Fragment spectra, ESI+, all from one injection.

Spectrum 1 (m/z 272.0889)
above 30% of base peak: 102.092 [C5H12NO+], 272.089 [precursor]. 10-30%: 60.082 [C3H10N+], 98.984 [H4O4P+], 148.004, 174.112 [C8H16NO3+ loss of H3PO4], 192.123 [C8H18NO4+ loss of HPO3]. below 10%: 84.045, 97.029 [C5H5O2+], 103.095, 115.039 [C5H7O3+], 130.050 [C5H8NO3+], 138.022, 140.018, 147.076, 148.060 [C5H10NO4+], 156.102, 254.051, 254.078 [C8H17NO6P+ loss of H2O].
Assignment: Ion formula C8H19NO7P+; adduct and structure open. Eluted at 1.5 min. Energy setting: 30.
Structure candidates for C8H19NO7P [M]+, most likely first: C[N+](C)(C)CC(O)C(=O)C(O)COP(=O)(O)O (in silico), p=21%; other, p=79%

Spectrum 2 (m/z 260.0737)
above 30% of base peak: 88.040 [C3H6NO2+], 104.107 [C5H14NO+], 105.111, 116.034 [C4H6NO3+], 134.045 [C4H8NO4+]. 10-30%: 74.024 [C2H4NO2+], 102.092 [C5H12NO+]. below 10%: 81.034, 86.097, 87.056, 87.100, 89.043, 98.984, 106.050, 106.112, 108.045, 117.038, 125.000, 126.022, 135.048, 144.102, 150.055, 173.021, 184.073, 185.077, 194.045, 211.071, 260.074 [precursor].
Assignment: Ion C8H15NNaO7+, likely [M+Na]+ of C8H15NO7; structure open. This ion alone may not settle the call. Eluted at 1.5 min. Energy setting: 30.

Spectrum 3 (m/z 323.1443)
above 30% of base peak: 84.081 [C5H10N+], 128.071 [C6H10NO2+], 130.086 [C6H12NO2+], 147.113 [C6H15N2O2+], 225.123 [C11H17N2O3+ loss of CH6O5], 323.145 [precursor]. 10-30%: 81.034 [C5H5O+], 85.040 [C3H5N2O+], 96.045 [C5H6NO+], 102.092 [C5H12NO+], 226.107 [C11H16NO4+ loss of CH7NO4], 260.113 [C11H18NO6+ loss of CH5NO2], 270.097 [C12H16NO6+ loss of 2 H2O + NH3], 287.124 [C12H19N2O6+ loss of 2 H2O], 288.106. below 10%: 86.097 [C5H12N+], 97.029, 141.018 [C6H5O4+], 162.076, 164.107 [C10H14NO+], 172.097 [C8H14NO3+], 180.087 [C6H14NO5+], 180.102 [C10H14NO2+], 189.123 [C8H17N2O3+], 208.097 [C11H14NO3+], 269.113 [C12H17N2O5+ loss of 3 H2O], 305.135 [C12H21N2O7+ loss of H2O], 306.118.
Assignment: Ion C12H23N2O8+, likely [M+H]+ of C12H22N2O8; structure open. Eluted at 1.4 min. Energy setting: 30.
Structure candidates for C12H22N2O8 [M+H]+, most likely first: N6-Galacturonyl-lysine, NC(CCCCNC1OC(C(=O)O)C(O)C(O)C1O)C(=O)O, p=7%; Lys-GalA, NCCCCC(NC(=O)C1OC(O)C(O)C(O)C1O)C(=O)O, p=5%; other, p=88%

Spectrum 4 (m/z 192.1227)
above 30% of base peak: 102.092 [C5H12NO+ loss of C3H6O3], 192.123 [precursor]. 10-30%: 60.082 [C3H10N+]. below 10%: 57.034 [C3H5O+], 73.029 [C3H5O2+], 84.081, 85.029 [C4H5O2+], 97.029, 103.095, 115.039 [C5H7O3+ loss of C3H11NO], 128.070, 132.102, 133.050 [C5H9O4+ loss of C3H9N].
Assignment: Ion formula C8H18NO4+; adduct and structure open. Eluted at 1.4 min. Energy setting: 30.
Structure candidates for C8H18NO4 [M]+, most likely first: C[N+](C)(C)CC(O)C(O)C(O)C=O (in silico), p=10%; C[N+](C)(C)CC1OC(O)C(O)C1O (in silico), p=5%; other, p=85%

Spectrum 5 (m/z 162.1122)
above 30% of base peak: 162.112 [precursor]. 10-30%: 60.082 [C3H10N+]. below 10%: 58.066 [C3H8N+], 73.029 [C3H5O2+ loss of C4H11NO], 74.061 [C3H8NO+ loss of C4H8O2], 100.112 [C6H14N+ loss of CH2O3], 102.092 [C5H12NO+ loss of C2H4O2], 103.039 [C4H7O3+ loss of C3H9N], 132.102 [C6H14NO2+ loss of CH2O], 144.102 [C7H14NO2+ loss of H2O].
Assignment: Ion formula C7H16NO3+; adduct and structure open. Eluted at 1.5 min. Energy setting: 30.
Structure candidates for C7H16NO3 [M]+, most likely first: C[N+](C)(C)CC(O)C(=O)CO (in silico), p=19%; C[N+](C)(C)C(CO)C(O)C=O (in silico), p=3%; Carnitine, C[N+](C)(C)CC(O)CC(=O)O, p=3%; other, p=75%

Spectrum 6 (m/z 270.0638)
above 30% of base peak: 97.029 [C5H5O2+], 126.022 [C2H8NO3S+], 138.022 [C3H8NO3S+], 252.053 [C8H14NO6S+ loss of H2O], 270.064 [precursor]. 10-30%: 143.058, 168.032 [C4H10NO4S+], 192.033 [C6H10NO4S+ loss of C2H6O3], 204.033 [C7H10NO4S+ loss of CH6O3]. below 10%: 69.034, 81.034 [C5H5O+], 85.029, 99.044 [C5H7O2+], 108.012 [C2H6NO2S+], 109.029, 115.039 [C5H7O3+], 120.011 [C3H6NO2S+], 127.039, 152.037 [C4H10NO3S+], 164.038 [C5H10NO3S+], 166.017, 180.033 [C5H10NO4S+ loss of C3H6O3], 216.033 [C8H10NO4S+ loss of 3 H2O], 234.043 [C8H12NO5S+ loss of 2 H2O], 253.057.
Assignment: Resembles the [M+H]+ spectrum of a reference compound (O=C(O)C(O)C(O)C(O)C(O)CNCCS(=O)(=O)O, m/z 304.0697); the precursor differs by -H2O2. So [M+H]+ of C8H15NO7S. The scaffold is a hypothesis. Eluted at 1.5 min. Energy setting: 30.

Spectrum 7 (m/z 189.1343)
above 30% of base peak: 70.066 [C4H8N+], 74.072, 116.071 [C5H10NO2+ loss of C2H7N3], 189.135 [precursor]. 10-30%: 115.087 [C5H11N2O+ loss of C2H6N2O], 144.113 [C6H14N3O+ loss of CH3NO], 158.092 [C6H12N3O2+ loss of CH5N], 172.060, 172.108 [C7H14N3O2+ loss of NH3]. below 10%: 57.045 [C2H5N2+], 60.081 [C3H10N+], 72.081 [C4H10N+], 84.045, 84.081, 88.040, 108.045, 112.087, 117.074, 126.055, 126.103, 130.050, 130.087 [C6H12NO2+ loss of CH5N3], 133.097 [C5H13N2O2+ loss of C2H4N2], 144.066, 148.004, 149.023, 154.050, 171.124 [C7H15N4O+ loss of H2O].
Assignment: Ion C7H17N4O2+, likely [M+H]+ of C7H16N4O2; structure open. Class: Carboxylic acids and derivatives. Eluted at 1.4 min. Energy setting: 30.
Structure candidates for C7H16N4O2 [M+H]+, most likely first: Targinine, CNC(=N)NCCCC(N)C(=O)O, p=49%; other, p=51%

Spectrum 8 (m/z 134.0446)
above 30% of base peak: 74.024 [C2H4NO2+ loss of C2H4O2], 88.040 [C3H6NO2+ loss of CH2O2]. 10-30%: 116.034 [C4H6NO3+ loss of H2O]. below 10%: 70.029, 87.056, 134.045 [precursor].
Assignment: Ion formula C4H8NO4+; adduct and structure open. Class: Carboxylic acids and derivatives. Eluted at 1.4 min. Energy setting: 30.

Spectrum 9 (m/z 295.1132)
above 30% of base peak: 211.071 [C9H11N2O4+ loss of CH8O4], 259.092 [C10H15N2O6+ loss of 2 H2O]. 10-30%: 87.056 [C3H7N2O+], 133.061 [C4H9N2O3+], 134.045 [C4H8NO4+], 148.060 [C5H10NO4+], 194.045 [C9H8NO4+], 212.055 [C9H10NO5+ loss of CH9NO3], 260.075. below 10%: 81.034 [C5H5O+], 84.045 [C4H6NO+], 97.029 [C5H5O2+], 102.055 [C4H8NO2+], 127.039 [C6H7O3+], 130.050 [C5H8NO3+], 143.058, 146.045 [C5H8NO4+], 150.055 [C8H8NO2+], 165.066 [C8H9N2O2+], 166.050 [C8H8NO3+], 167.081 [C8H11N2O2+], 195.076 [C9H11N2O3+], 197.092 [C9H13N2O3+ loss of CH6O5], 212.075, 213.087 [C9H13N2O4+ loss of CH6O4], 241.082 [C10H13N2O5+ loss of 3 H2O], 242.065 [C10H12NO6+ loss of 2 H2O + NH3], 278.086.
Assignment: Ion C10H19N2O8+, likely [M+H]+ of C10H18N2O8; structure open. Eluted at 1.5 min. Energy setting: 30.
Structure candidates for C10H18N2O8 [M+H]+, most likely first: Fructose-asparagine, NC(=O)CC(NCC(=O)C(O)C(O)C(O)CO)C(=O)O, p=19%; NC(=O)CC(NC(C=O)C(O)C(O)C(O)CO)C(=O)O (in silico), p=3%; other, p=78%

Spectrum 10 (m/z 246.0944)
above 30% of base peak: 126.053 [C4H9NNaO2+], 143.031 [C4H8NaO4+], 246.095 [precursor]. 10-30%: 100.076 [C5H10NO+], 156.063 [C5H11NNaO3+ loss of C3H6O3], 210.074. below 10%: 58.066, 84.042 [C2H7NNaO+], 95.011 [C3H4NaO2+], 117.102, 118.086, 127.056, 144.035, 150.014.
Assignment: Ion C8H17NNaO6+, likely [M+Na]+ of C8H17NO6; structure open. Class: Organooxygen compounds. Eluted at 1.4 min. Energy setting: 30.
Structure candidates for C8H17NO6 [M+Na]+, most likely first: O=CC(NCCO)C(O)C(O)C(O)CO (in silico), p=20%; 2-(2-aminoethoxy)-3,4,5,6-tetrahydroxyhexanal, NCCOC(C=O)C(O)C(O)C(O)CO, p=6%; other, p=74%

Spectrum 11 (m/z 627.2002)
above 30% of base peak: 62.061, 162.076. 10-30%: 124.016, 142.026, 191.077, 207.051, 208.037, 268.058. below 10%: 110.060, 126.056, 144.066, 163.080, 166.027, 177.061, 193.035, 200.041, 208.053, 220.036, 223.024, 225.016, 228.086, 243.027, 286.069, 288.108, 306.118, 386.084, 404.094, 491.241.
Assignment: Unknown. Eluted at 1.3 min. Energy setting: 30.

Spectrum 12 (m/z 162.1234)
above 30% of base peak: 102.092 [C5H12NO+ loss of CH4N2O]. below 10%: 103.095.
Assignment: Ion formula C6H16N3O2+; adduct and structure open. Eluted at 1.4 min. Energy setting: 30.

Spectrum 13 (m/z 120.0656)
above 30% of base peak: 56.050 [C3H6N+ loss of CH2O2 + H2O], 74.061 [C3H8NO+ loss of CH2O2]. 10-30%: 102.055 [C4H8NO2+ loss of H2O], 102.092. below 10%: 57.034, 84.045 [C4H6NO+ loss of 2 H2O], 120.066 [precursor].
Assignment: Ion C4H10NO3+, likely [M+H]+ of C4H9NO3; structure open. Eluted at 1.5 min. Energy setting: 30.
Structure candidates for C4H9NO3 [M+H]+, most likely first: threonine, CC(O)C(N)C(=O)O, p=16%; other, p=84%

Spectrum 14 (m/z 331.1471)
above 30% of base peak: 211.105 [C8H16N2NaO3+], 331.147 [precursor]. 10-30%: 143.032 [C4H8NaO4+], 150.052 [C6H9NNaO2+], 169.095 [C6H14N2NaO2+], 177.061. below 10%: 57.071 [C4H9+], 71.086 [C5H11+], 85.101, 95.086, 152.068, 166.083, 168.063, 193.095, 195.033, 212.108, 221.081, 295.126, 313.136.
Assignment: Ion C12H24N2NaO7+, likely [M+Na]+ of C12H24N2O7; structure open. Eluted at 1.3 min. Energy setting: 30.
Structure candidates for C12H24N2O7 [M+Na]+, most likely first: NC(CCCCNC(C=O)C(O)C(O)C(O)CO)C(=O)O, p=16%; NC(CCCCNC1OC(CO)C(O)C(O)C1O)C(=O)O, p=8%; NCCCCC(NC(C=O)C(O)C(O)C(O)CO)C(=O)O (in silico), p=5%; Glucoselysine, NC(CCCCNC1C(O)OC(CO)C(O)C1O)C(=O)O, p=3%; other, p=68%

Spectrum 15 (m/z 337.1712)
above 30% of base peak: 70.066 [C4H8N+], 112.087 [C5H10N3+], 175.119 [C6H15N4O2+], 337.171 [precursor]. 10-30%: 60.056, 114.103 [C5H12N3+], 158.092 [C6H12N3O2+], 173.140 [C7H17N4O+], 198.112 [C10H16NO3+], 257.161 [C11H21N4O3+ loss of CH4O4], 260.112 [C11H18NO6+ loss of CH7N3O], 319.161. below 10%: 72.081 [C4H10N+], 114.091, 116.071 [C5H10NO2+], 128.071 [C6H10NO2+], 130.097 [C5H12N3O+], 131.129 [C5H15N4+], 150.091 [C9H12NO+], 180.101, 209.140, 216.123 [C10H18NO4+], 217.129 [C8H17N4O3+], 224.104 [C10H14N3O3+], 232.118 [C10H18NO5+], 242.102 [C11H16NO5+ loss of CH9N3O2], 258.164, 266.113 [C12H16N3O4+ loss of H9NO3].
Assignment: Ion C12H25N4O7+, likely [M+H]+ of C12H24N4O7; structure open. Eluted at 1.4 min. Energy setting: 30.
Structure candidates for C12H24N4O7 [M+H]+, most likely first: N2-Fructopyranosylarginine, N=C(N)NCCCC(NCC1(O)OCC(O)C(O)C1O)C(=O)O, p=22%; NC(N)=NCCCC(NCC(=O)C(O)C(O)C(O)CO)C(=O)O, p=9%; NC(N)=NCCCC(NC1C(O)OC(CO)C(O)C1O)C(=O)O, p=5%; other, p=64%

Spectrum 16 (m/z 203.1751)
above 30% of base peak: 102.092 [C5H12NO+]. below 10%: 103.095.
Assignment: Ion formula C10H23N2O2+; adduct and structure open. Eluted at 1.4 min. Energy setting: 30.

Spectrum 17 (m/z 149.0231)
above 30% of base peak: 149.023 [precursor]. 10-30%: 121.029 [C7H5O2+ loss of CO]. below 10%: 62.982, 65.039 [C5H5+ loss of C3O3], 84.045, 84.081, 85.084, 93.034 [C6H5O+ loss of C2O2], 120.003, 122.032, 130.086, 131.089, 132.065.
Assignment: Ion formula C8H5O3+; adduct and structure open. Eluted at 1.4 min. Energy setting: 30.

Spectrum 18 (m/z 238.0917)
above 30% of base peak: 97.029 [C5H5O2+], 202.071 [C8H12NO5+ loss of 2 H2O], 220.081 [C8H14NO6+ loss of H2O]. 10-30%: 76.040 [C2H6NO2+], 86.060 [C4H8NO+], 88.040 [C3H6NO2+], 127.063, 158.081 [C7H12NO3+ loss of CH4O4], 238.092 [precursor]. below 10%: 60.045, 62.061, 104.071, 126.055, 127.039 [C6H7O3+], 131.086, 138.055, 140.071, 143.058, 154.050 [C7H8NO3+ loss of CH8O4], 156.065 [C7H10NO3+ loss of CH6O4], 174.076 [C7H12NO4+ loss of CH2O2 + H2O], 184.060, 203.074, 221.085.
Assignment: Ion C8H16NO7+, likely [M+H]+ of C8H15NO7; structure open. Eluted at 1.4 min. Energy setting: 30.

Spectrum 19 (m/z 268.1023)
above 30% of base peak: 97.029 [C5H5O2+], 106.050 [C3H8NO3+], 118.050 [C4H8NO3+], 130.050 [C5H8NO3+], 172.060 [C7H10NO4+ loss of C2H8O4], 232.081 [C9H14NO6+ loss of 2 H2O], 250.092 [C9H16NO7+ loss of H2O]. 10-30%: 88.040 [C3H6NO2+], 127.039 [C6H7O3+], 142.026 [C6H6O4+•], 142.050 [C6H8NO3+], 143.058, 184.060 [C8H10NO4+ loss of CH8O4], 186.076 [C8H12NO4+ loss of CH6O4], 202.071 [C8H12NO5+ loss of CH6O3], 204.087 [C8H14NO5+ loss of CH2O2 + H2O], 214.071 [C9H12NO5+ loss of 3 H2O]. below 10%: 60.045 [C2H6NO+], 84.045 [C4H6NO+], 85.029 [C4H5O2+], 102.055 [C4H8NO2+], 103.039 [C4H7O3+], 122.071, 126.055 [C6H8NO2+], 136.062, 138.055 [C7H8NO2+], 156.065 [C7H10NO3+], 168.065 [C8H10NO3+].
Assignment: Ion C9H18NO8+, likely [M+H]+ of C9H17NO8; structure open. Eluted at 1.4 min. Energy setting: 30.
Structure candidates for C9H17NO8 [M+H]+, most likely first: N-(1-Deoxy-1-fructosyl)serine, O=C(O)C(CO)NCC1(O)OC(CO)C(O)C1O, p=11%; other, p=89%

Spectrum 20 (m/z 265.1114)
above 30% of base peak: 122.071 [C6H8N3+]. 10-30%: 144.048 [C6H10NOS+]. below 10%: 123.075.
Assignment: Ion formula C12H17N4OS+; adduct and structure open. Eluted at 1.5 min. Energy setting: 30.

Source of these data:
Source: Mus musculus
Acquired on: Thermo Q Exactive Orbitrap
Treatment: unilateral ischemia-reperfusion (UIR)
Time: day 21 after surgery
Strain: C57BL/6
Material: kidney
Method: positive mode
This injection: chromatography: Reversed phase; ACQUITY UPLC® HSS T3 column
Study: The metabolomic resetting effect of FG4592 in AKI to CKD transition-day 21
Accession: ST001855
